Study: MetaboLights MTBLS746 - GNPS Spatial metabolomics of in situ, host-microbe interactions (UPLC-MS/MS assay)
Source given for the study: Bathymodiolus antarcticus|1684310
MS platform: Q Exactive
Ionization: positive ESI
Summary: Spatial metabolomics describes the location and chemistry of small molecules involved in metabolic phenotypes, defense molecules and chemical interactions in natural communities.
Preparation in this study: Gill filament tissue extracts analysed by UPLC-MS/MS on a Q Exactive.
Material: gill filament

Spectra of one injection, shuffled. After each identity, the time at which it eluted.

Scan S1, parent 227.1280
Faint, up to 15% | 107.0859 [C8H11+], 67.0551 [C5H7+], 171.1017 [C9H15O3+ (C3H4O lost)], 111.0442 [C6H7O2+], 83.0863 [C6H11+], 109.1016 [C8H13+], 135.0807 [C9H11O+ (C3H8O3 lost)], 129.0550 [C6H9O3+ (C6H10O lost)], 93.0704 [C7H9+], 153.0912 [C9H13O2+ (C3H6O2 lost)]
Moderate, 15 to 50% | 125.0963 [C8H13O+], 189.1122 [C9H17O4+ (C3H2 lost)], 97.1017 [C7H13+]
Intense, over 50% | 227.1278 [C12H19O4+ (precursor)]
Call: Composition C12H19O4+; not identified further. Eluted at 435 s.

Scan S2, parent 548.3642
Faint, up to 15% | 161.1172 [C8H17O3+], 177.1121 [C8H17O4+], 87.0446 [C4H7O2+]
Intense, over 50% | 89.0602 [C4H9O2+], 73.0655 [C4H9O+], 117.0912 [C6H13O2+], 133.0860 [C6H13O3+]
Call: Likely formula C24H50O12 ([M+NH4]+, ion C24H54NO12+). Eluted at 390 s.
Possible structures for C24H50O12 [M+NH4]+ (probability): CCOCCOCCOCCOCCOCCOCCOCCOCCOCCOCCOCCO (in silico): 0.20; CCC(O)COCCOCCOCCOCCOCCOCCOCCOCCOCCOCCO: 0.03; something else: 0.77

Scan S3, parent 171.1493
Faint, up to 15% | 153.1274, 69.0705 [C5H9+], 81.0705 [C6H9+ (C3H10N2O lost)], 109.1016 [C8H13+ (CH6N2O lost)]
Moderate, 15 to 50% | 89.0715 [C3H9N2O+ (C6H10 lost)], 83.0861 [C6H11+ (C3H8N2O lost)], 55.0551 [C4H7+], 125.0963 [C8H13O+ (CH6N2 lost)], 72.0451 [C3H6NO+ (C6H13N lost)], 95.0861 [C7H11+ (C2H8N2O lost)], 107.0859 [C8H11+ (CH8N2O lost)], 57.0343 [C3H5O+]
Intense, over 50% | 171.1492 [C9H19N2O+ (precursor)], 97.1017 [C7H13+ (C2H6N2O lost)]
Call: Composition C9H19N2O+; not identified further. Eluted at 458 s.

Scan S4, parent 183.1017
Moderate, 15 to 50% | 159.9693, 131.9743, 105.0338 [C7H5O+ (C3H10O2 lost)], 119.0858 [C9H11+ (CH2O2 + H2O lost)], 109.1015 [C8H13+ (C2H2O3 lost)]
Intense, over 50% | 155.1067 [C9H15O2+ (CO lost)], 123.0807 [C8H11O+ (C2H4O2 lost)], 183.1017 [C10H15O3+ (precursor)], 165.0911 [C10H13O2+ (H2O lost)], 137.0962 [C9H13O+ (CH2O2 lost)], 155.9748, 113.9639, 95.0860 [C7H11+ (C3H4O3 lost)], 177.9565
Call: Composition C10H15O3+; not identified further. Eluted at 380 s.

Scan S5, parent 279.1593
Faint, up to 15% | 223.0755, 57.0707 [C4H9+]
Moderate, 15 to 50% | 101.0602 [C5H9O2+], 87.0446 [C4H7O2+], 59.0499 [C3H7O+]
Intense, over 50% | 149.0233 [C8H5O3+]
Call: Likely formula C16H22O4 ([M+H]+, ion C16H23O4+). Eluted at 409 s.

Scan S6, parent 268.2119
Faint, up to 15% | 195.1230 [C8H19O5+ from *OCCOCCOCCOCCO], 107.0707 [C4H11O3+ from *OCCOCCO], 177.1122, 57.0707 [C4H9+ from *CCCC], 73.0654, 136.0619, 83.0862
Moderate, 15 to 50% | 133.0860 [C6H13O3+ from *CCOCCOCCO], 101.0965 [C6H13O+ from *CCOCCCC], 145.1223 [C8H17O2+ from *CCOCCOCCCC], 251.1853 [C12H27O5+ (NH3 lost)]
Intense, over 50% | 89.0603 [C4H9O2+ from *CCOCCO]
Call: Best structure, with high confidence: Tetraethyleneglycol monobutyl ether, CCCCOCCOCCOCCOCCO (C12H26O5, [M+NH4]+). Eluted at 435 s.
Possible structures for C12H26O5 [M+NH4]+ (probability): Tetraethyleneglycol monobutyl ether, CCCCOCCOCCOCCOCCO: 0.91; something else: 0.09

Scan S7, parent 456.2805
Faint, up to 15% | 245.1384 [C12H21O5+], 289.1645, 89.0603 [C4H9O2+], 133.0860 [C6H13O3+], 333.1898, 183.1018, 175.0965
Intense, over 50% | 201.1122 [C10H17O4+]
Call: Likely formula C20H38O10 ([M+NH4]+, ion C20H42NO10+). Eluted at 448 s.
Possible structures for C20H38O10 [M+NH4]+ (probability): O=C(O)CCCCCCC(=O)OCCOCCOCCOCCOCCOCCO (in silico): 0.18; something else: 0.82

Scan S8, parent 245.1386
Faint, up to 15% | 97.1016 [C7H13+], 95.0860 [C7H11+], 111.0808 [C7H11O+], 157.0860 [C8H13O3+ (C4H8O2 lost)], 107.0859 [C8H11+], 96.8936, 97.0653 [C6H9O+]
Moderate, 15 to 50% | 83.0861 [C6H11+], 125.0963 [C8H13O+], 183.1017 [C10H15O3+ (C2H6O2 lost)], 111.0920, 189.1123 [C9H17O4+ (C3H4O lost)]
Intense, over 50% | 245.1383 [C12H21O5+ (precursor)], 201.1121 [C10H17O4+ (C2H4O lost)]
Call: Tentative composition C12H21O5+. Eluted at 412 s.
Possible structures (probability): bis(2-hydroxyethyl) octanedioate, O=C(CCCCCCC(=O)OCCO)OCCO as [M+H-H2O]+: 0.25; 1,4,7-trioxacyclopentadecane-8,15-dione, O=C1CCCCCCC(=O)OCCOCCO1 as [M+H]+: 0.06; something else: 0.69

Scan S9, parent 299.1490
Faint, up to 15% | 103.0395 [C4H7O3+], 189.1129 [C9H17O4+], 71.0499 [C4H7O+], 80.9484
Moderate, 15 to 50% | 129.0548 [C6H9O3+], 111.0444 [C6H7O2+], 107.0859 [C8H11+], 83.0498 [C5H7O+], 147.0654 [C6H11O4+], 85.0289 [C4H5O2+], 299.1468 [C15H23O6+ (precursor)], 125.0964 [C8H13O+]
Intense, over 50% | 135.0806 [C9H11O+], 69.0342 [C4H5O+]
Call: Likely formula C15H22O6 ([M+H]+, ion C15H23O6+). Eluted at 412 s.
Possible structures for C15H22O6 [M+H]+ (probability): Cc1ccc(C2OCC(O)C(C(O)C(O)CO)O2)cc1C: 0.14; Cc1ccc(C2OC(CO)C(O)C(C(O)CO)O2)cc1C: 0.11; Cc1ccc(C2OCC(O)C(C(O)C(O)CO)O2)c(C)c1: 0.05; something else: 0.70

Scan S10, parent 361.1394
Faint, up to 15% | 361.1390 [C18H21N2O6+ (precursor)], 315.1339 [C17H19N2O4+ (CH2O2 lost)], 227.1178 [C14H15N2O+], 343.1285, 271.1071, 297.1224, 178.0862
Moderate, 15 to 50% | 255.1128 [C15H15N2O2+], 283.1076 [C16H15N2O3+ (C2H6O3 lost)], 333.1441
Intense, over 50% | 273.1232 [C15H17N2O3+ (C3H4O3 lost)], 301.1181 [C16H17N2O4+ (C2H4O2 lost)]
Call: Likely formula C18H20N2O6 ([M+H]+, ion C18H21N2O6+). Eluted at 451 s.
Possible structures for C18H20N2O6 [M+H]+ (probability): CC1=C(CCC(=O)O)C(=Cc2[nH]c(C=O)c(C)c2CCC(=O)O)NC1=O (in silico): 0.09; Cc1c(-c2[nH]c(C=O)c(CCC(=O)O)c2C)[nH]c(C=O)c1CCC(=O)O (in silico): 0.03; Cc1c(C=O)[nH]c(-c2[nH]c(C=O)c(C)c2CCC(=O)O)c1CCC(=O)O (in silico): 0.03; something else: 0.85

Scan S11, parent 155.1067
Faint, up to 15% | 137.0598, 95.0497 [C6H7O+ (C3H8O lost)], 71.0499 [C4H7O+ (C5H8O lost)], 85.0653 [C5H9O+ (C4H6O lost)], 99.0444 [C5H7O2+ (C4H8 lost)], 111.0445 [C6H7O2+ (C3H8 lost)]
Moderate, 15 to 50% | 67.0550 [C5H7+ (C4H8O2 lost)], 95.0860 [C7H11+ (C2H4O2 lost)], 155.1066 [C9H15O2+ (precursor)], 109.0651 [C7H9O+ (C2H6O lost)], 81.0705 [C6H9+ (C3H6O2 lost)], 137.0963 [C9H13O+ (H2O lost)], 127.0756 [C7H11O2+ (C2H4 lost)]
Intense, over 50% | 109.1015 [C8H13+ (CH2O2 lost)]
Call: Likely formula C9H14O2 ([M+H]+, ion C9H15O2+). Eluted at 390 s.

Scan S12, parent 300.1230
Faint, up to 15% | 129.0547, 111.0444, 83.0497, 107.0859, 70.0375, 130.0581, 85.0290
Moderate, 15 to 50% | 182.0812 [C9H12NO3+], 165.0546 [C9H9O3+], 91.0547 [C7H7+], 69.0341, 136.0835, 135.0805
Intense, over 50% | 136.0757 [C8H10NO+]
Call: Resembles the [M+H]+ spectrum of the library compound (O=C(CCc1ccccc1)NC(Cc1ccc(O)cc1)C(=O)O, m/z 314.1387); the precursor differs by -CH2. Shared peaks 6, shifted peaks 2. Ion C17H18NO4+, neutral C17H17NO4. The link is tentative. Eluted at 425 s.

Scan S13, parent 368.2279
Faint, up to 15% | 333.1905, 245.1385, 289.1646
Intense, over 50% | 201.1122 [C10H17O4+]
Call: Likely formula C16H30O8 ([M+NH4]+, ion C16H34NO8+). Eluted at 438 s.
Possible structures for C16H30O8 [M+NH4]+ (probability): O=C(O)CCCCCCC(=O)OCCOCCOCCOCCO: 0.48; O=C(CCCCCCC(=O)OCCOCCO)OCCOCCO (in silico): 0.05; something else: 0.47

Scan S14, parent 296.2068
Faint, up to 15% | 169.9859, 208.1693, 175.1328, 57.0342, 101.0600, 80.9483, 251.1854, 96.8899, 110.1452
Moderate, 15 to 50% | 117.0913 [C6H13O2+], 67.0435
Intense, over 50% | 59.0499 [C3H7O+], 87.0446 [C4H7O2+]
Call: Likely formula C13H26O6 ([M+NH4]+, ion C13H30NO6+). Eluted at 429 s.
Possible structures for C13H26O6 [M+NH4]+ (probability): CC(O)COC(C)COC(C)COC(C)COC=O (in silico): 0.09; O=COCCCOCCCOCCCOCCCO (in silico): 0.03; CC(COC(C)COC(C)COC(C)CO)OC=O (in silico): 0.03; something else: 0.85

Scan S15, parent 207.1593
Faint, up to 15% | 133.0861 [C6H13O3+ from *CCOCCOCCO], 55.0551 [C4H7+], 80.9484, 83.0861 [C6H11+], 151.0965 [C6H15O4+ from *OCCOCCOCCO], 107.0707, 73.0654, 59.0499
Moderate, 15 to 50% | 166.0361, 57.0707 [C4H9+ from *CCCC], 101.0966 [C6H13O+ from *CCOCCCC]
Intense, over 50% | 89.0603 [C4H9O2+ from *CCOCCO]
Call: Best structure, with high confidence: Triethylene glycol monobutyl ether, CCCCOCCOCCOCCO (C10H22O4, [M+H]+). Eluted at 438 s.
Possible structures for C10H22O4 [M+H]+ (probability): Triethylene glycol monobutyl ether, CCCCOCCOCCOCCO: 0.93; something else: 0.07

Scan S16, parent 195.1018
Faint, up to 15% | 135.1171, 119.0858 [C9H11+ (C2H4O3 lost)], 135.0806 [C9H11O+ (C2H4O2 lost)], 177.1274
Moderate, 15 to 50% | 163.0753 [C10H11O2+ (CH4O lost)], 195.1016 [C11H15O3+ (precursor)], 177.0911 [C11H13O2+ (H2O lost)], 133.0860, 153.0910 [C9H13O2+ (C2H2O lost)], 149.0963 [C10H13O+ (CH2O2 lost)], 121.1012 [C9H13+ (C2H2O3 lost)], 107.0859 [C8H11+ (C3H4O3 lost)], 167.1067 [C10H15O2+ (CO lost)]
Intense, over 50% | 89.0602
Call: Composition C11H15O3+; not identified further. Eluted at 390 s.

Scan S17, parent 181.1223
Faint, up to 15% | 139.1118 [C9H15O+ (C2H2O lost)], 119.0858 [C9H11+ (C2H6O2 lost)]
Moderate, 15 to 50% | 123.0806 [C8H11O+ (C3H6O lost)], 163.0325, 135.1169 [C10H15+ (CH2O2 lost)], 107.0858 [C8H11+ (C3H6O2 lost)], 57.0343 [C3H5O+], 109.0650 [C7H9O+ (C4H8O lost)], 93.0705 [C7H9+ (C4H8O2 lost)], 135.0806 [C9H11O+ (C2H6O lost)], 145.1011 [C11H13+ (2 H2O lost)]
Intense, over 50% | 181.1223 [C11H17O2+ (precursor)], 121.1014 [C9H13+ (C2H4O2 lost)], 163.1117 [C11H15O+ (H2O lost)]
Call: Composition C11H17O2+; not identified further. Eluted at 390 s.

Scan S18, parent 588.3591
Faint, up to 15% | 289.1647 [C14H25O6+], 133.0860 [C6H13O3+], 183.1017 [C10H15O3+], 227.1278
Moderate, 15 to 50% | 89.0603 [C4H9O2+], 245.1383 [C12H21O5+]
Intense, over 50% | 201.1122 [C10H17O4+]
Call: Likely formula C26H50O13 ([M+NH4]+, ion C26H54NO13+). Eluted at 458 s.
Possible structures for C26H50O13 [M+NH4]+ (probability): O=C(CCCCCCC(=O)OCCOCCOCCOCCOCCO)OCCOCCOCCOCCO (in silico): 0.19; something else: 0.81

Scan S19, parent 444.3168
Faint, up to 15% | 117.0913 [C6H13O2+], 73.0654 [C4H9O+], 87.0447, 371.2271, 434.6946, 80.9483, 389.6552, 434.7311, 278.3360, 326.7862
Moderate, 15 to 50% | 177.1122 [C8H17O4+], 73.0290 [C3H5O2+]
Intense, over 50% | 89.0602 [C4H9O2+], 133.0860 [C6H13O3+]
Call: Likely formula C20H42O9 ([M+NH4]+, ion C20H46NO9+). Eluted at 435 s.
Possible structures for C20H42O9 [M+NH4]+ (probability): CC(O)COC(C)COC(C)COC(C)COCCOCCOCCOCCO (in silico): 0.12; CC(CO)OCC(C)OCC(C)OCC(C)OCCOCCOCCOCCO (in silico): 0.09; something else: 0.79

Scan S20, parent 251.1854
Faint, up to 15% | 117.0913 [C6H13O2+], 89.0603 [C4H9O2+], 57.0343 [C3H5O+], 116.9951
Intense, over 50% | 59.0499 [C3H7O+], 98.9847
Call: Likely formula C12H26O5 ([M+H]+, ion C12H27O5+). Eluted at 405 s.
Possible structures for C12H26O5 [M+H]+ (probability): Tetrapropylene glycol, CC(O)COC(C)COC(C)COC(C)CO: 0.46; 3-[3-[3-(3-hydroxypropoxy)propoxy]propoxy]propan-1-ol, OCCCOCCCOCCCOCCCO: 0.10; CC(O)COCC(C)OC(C)COCC(C)O: 0.06; CC(O)COC(C)COCC(C)OCC(C)O: 0.06; 1-[2-[2-(2-hydroxypropoxy)propoxy]propoxy]propan-2-ol, CC(O)COCC(C)OCC(C)OCC(C)O: 0.06; something else: 0.26

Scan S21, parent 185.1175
Moderate, 15 to 50% | 149.0963 [C10H13O+ (2 H2O lost)], 185.1172 [C10H17O3+ (precursor)], 95.0861 [C7H11+ (C3H6O3 lost)], 71.0499 [C4H7O+], 93.0704 [C7H9+ (C3H8O3 lost)], 57.0343 [C3H5O+], 111.0808 [C7H11O+ (C3H6O2 lost)], 57.0707 [C4H9+], 69.0706 [C5H9+], 81.0705 [C6H9+]
Intense, over 50% | 167.1067 [C10H15O2+ (H2O lost)], 121.1014 [C9H13+ (CH2O2 + H2O lost)], 139.1118 [C9H15O+ (CH2O2 lost)], 107.0859 [C8H11+ (C2H6O3 lost)]
Call: Likely formula C10H16O3 ([M+H]+, ion C10H17O3+). Eluted at 412 s.

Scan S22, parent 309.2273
Faint, up to 15% | 117.0912 [C6H13O2+], 57.0343 [C3H5O+]
Intense, over 50% | 59.0499 [C3H7O+]
Call: Likely formula C15H32O6 ([M+H]+, ion C15H33O6+). Eluted at 409 s.
Possible structures for C15H32O6 [M+H]+ (probability): PPG (5), CC(O)COC(C)COC(C)COC(C)COC(C)CO: 0.28; CC(O)COCC(C)OC(C)COCC(C)OC(C)CO: 0.08; CC(O)COC(C)COCC(C)OCC(C)OCC(C)O: 0.04; OCCCOCCCOCCCOCCCOCCCO: 0.03; something else: 0.57

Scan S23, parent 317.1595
Moderate, 15 to 50% | 83.0497 [C5H7O+], 57.0707 [C4H9+], 81.0341 [C5H5O+], 299.1491 [C15H23O6+ (H2O lost)], 317.1588 [C15H25O7+ (precursor)], 85.0290 [C4H5O2+], 171.1017 [C9H15O3+], 57.0343 [C3H5O+]
Intense, over 50% | 129.0548 [C6H9O3+], 111.0444 [C6H7O2+], 69.0342 [C4H5O+], 125.0963 [C8H13O+], 189.1121 [C9H17O4+], 97.1016 [C7H13+]
Call: Composition C15H25O7+; not identified further. Eluted at 426 s.

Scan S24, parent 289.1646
Faint, up to 15% | 111.0808 [C7H11O+], 157.0861 [C8H13O3+], 97.1016 [C7H13+], 125.0962 [C8H13O+], 139.0756 [C8H11O2+], 115.0756 [C6H11O2+], 69.0342 [C4H5O+], 95.0860
Moderate, 15 to 50% | 183.1017 [C10H15O3+], 289.1645 [C14H25O6+ (precursor)], 245.1382 [C12H21O5+ (C2H4O lost)], 83.0862 [C6H11+], 99.0444 [C5H7O2+]
Intense, over 50% | 201.1121 [C10H17O4+ (C4H8O2 lost)]
Call: Likely formula C14H24O6 ([M+H]+, ion C14H25O6+). Eluted at 432 s.
Possible structures for C14H24O6 [M+H]+ (probability): O=C1CCCCCCC(=O)OCCOCCOCCO1 (in silico): 0.16; something else: 0.84
